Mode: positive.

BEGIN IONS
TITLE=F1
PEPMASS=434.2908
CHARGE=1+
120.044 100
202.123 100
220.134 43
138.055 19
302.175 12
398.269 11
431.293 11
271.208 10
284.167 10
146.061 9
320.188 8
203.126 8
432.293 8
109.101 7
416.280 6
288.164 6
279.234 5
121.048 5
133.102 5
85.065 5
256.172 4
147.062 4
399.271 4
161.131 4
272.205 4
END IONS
Composition C25H40NO5+; not identified further. (p = 0.96). Observed at 5.3 min.
Peak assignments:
  85.065 = C5H9O+
  109.101 = C8H13+
  120.044 = C7H6NO+
  133.102 = C10H13+
  138.055 = C7H8NO2+
  146.061 = C9H8NO+
  202.123 = C13H16NO+
  220.134 = C13H18NO2+
  279.234 = C18H31O2+
  302.175 = C18H24NO3+
  398.269 = C25H36NO3+ (loss of 2 H2O)
  416.280 = C25H38NO4+ (loss of H2O)

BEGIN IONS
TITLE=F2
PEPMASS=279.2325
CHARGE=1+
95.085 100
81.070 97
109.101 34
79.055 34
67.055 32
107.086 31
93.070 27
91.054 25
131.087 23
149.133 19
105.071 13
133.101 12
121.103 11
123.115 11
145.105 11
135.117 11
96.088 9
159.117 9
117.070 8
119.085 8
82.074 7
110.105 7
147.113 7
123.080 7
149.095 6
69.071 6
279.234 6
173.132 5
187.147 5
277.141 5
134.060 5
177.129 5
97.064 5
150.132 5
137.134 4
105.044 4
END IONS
Composition C18H31O2+; not identified further. Likely class: Fatty Acyls. (p = 1.00). Observed at 5.0 min.
Peak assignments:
  67.055 = C5H7+
  69.071 = C5H9+
  79.055 = C6H7+
  81.070 = C6H9+
  91.054 = C7H7+
  93.070 = C7H9+
  95.085 = C7H11+
  107.086 = C8H11+
  109.101 = C8H13+
  117.070 = C9H9+
  131.087 = C10H11+
  133.101 = C10H13+
  135.117 = C10H15+
  149.133 = C11H17+
  279.234 = C18H31O2+ precursor

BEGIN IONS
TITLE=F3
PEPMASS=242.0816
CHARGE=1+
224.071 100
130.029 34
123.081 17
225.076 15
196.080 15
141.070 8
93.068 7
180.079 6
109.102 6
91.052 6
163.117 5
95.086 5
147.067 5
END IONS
Composition C14H12NO3+; not identified further. (p = 1.00). Observed at 5.1 min.
Peak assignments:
  141.070 = C11H9+
  224.071 = C14H10NO2+ (loss of H2O)

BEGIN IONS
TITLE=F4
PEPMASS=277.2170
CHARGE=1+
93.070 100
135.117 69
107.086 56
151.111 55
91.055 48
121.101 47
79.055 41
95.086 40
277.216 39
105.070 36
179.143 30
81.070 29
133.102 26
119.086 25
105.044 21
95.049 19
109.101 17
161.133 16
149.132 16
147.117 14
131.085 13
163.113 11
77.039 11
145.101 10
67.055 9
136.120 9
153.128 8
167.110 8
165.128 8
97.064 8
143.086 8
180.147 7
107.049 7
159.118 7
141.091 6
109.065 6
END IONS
Composition C18H29O2+; not identified further. (p = 1.00). Observed at 5.1 min.
Peak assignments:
  77.039 = C6H5+
  79.055 = C6H7+
  81.070 = C6H9+
  91.055 = C7H7+
  93.070 = C7H9+
  95.049 = C6H7O+
  95.086 = C7H11+
  97.064 = C6H9O+
  105.070 = C8H9+
  107.049 = C7H7O+
  107.086 = C8H11+
  109.065 = C7H9O+
  109.101 = C8H13+
  119.086 = C9H11+
  121.101 = C9H13+
  131.085 = C10H11+
  133.102 = C10H13+
  135.117 = C10H15+
  141.091 = C8H13O2+
  143.086 = C11H11+
  145.101 = C11H13+
  147.117 = C11H15+
  149.132 = C11H17+
  151.111 = C10H15O+
  153.128 = C10H17O+
  159.118 = C12H15+
  161.133 = C12H17+
  165.128 = C11H17O+
  179.143 = C12H19O+ (loss of C6H10O)
  277.216 = C18H29O2+ precursor

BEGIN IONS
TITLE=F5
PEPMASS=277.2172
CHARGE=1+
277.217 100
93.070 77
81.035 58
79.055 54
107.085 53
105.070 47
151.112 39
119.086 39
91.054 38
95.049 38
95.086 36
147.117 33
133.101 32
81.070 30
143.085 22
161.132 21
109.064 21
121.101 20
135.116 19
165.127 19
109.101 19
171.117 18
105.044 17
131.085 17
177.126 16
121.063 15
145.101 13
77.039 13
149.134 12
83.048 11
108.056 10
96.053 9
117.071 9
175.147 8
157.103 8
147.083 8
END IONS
Composition C18H29O2+; not identified further. (p = 1.00). Observed at 5.3 min.
Peak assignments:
  77.039 = C6H5+
  79.055 = C6H7+
  81.035 = C5H5O+
  81.070 = C6H9+
  91.054 = C7H7+
  93.070 = C7H9+
  95.049 = C6H7O+
  95.086 = C7H11+
  105.070 = C8H9+
  107.085 = C8H11+
  108.056 = C7H8O+•
  109.064 = C7H9O+
  109.101 = C8H13+
  117.071 = C9H9+
  119.086 = C9H11+
  121.101 = C9H13+
  131.085 = C10H11+
  133.101 = C10H13+
  135.116 = C10H15+
  145.101 = C11H13+
  147.117 = C11H15+
  149.134 = C11H17+
  151.112 = C10H15O+
  161.132 = C12H17+
  165.127 = C11H17O+
  175.147 = C13H19+
  277.217 = C18H29O2+ precursor

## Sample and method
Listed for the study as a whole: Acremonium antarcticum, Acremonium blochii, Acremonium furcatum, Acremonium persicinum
Instrument: impact HD
Preparation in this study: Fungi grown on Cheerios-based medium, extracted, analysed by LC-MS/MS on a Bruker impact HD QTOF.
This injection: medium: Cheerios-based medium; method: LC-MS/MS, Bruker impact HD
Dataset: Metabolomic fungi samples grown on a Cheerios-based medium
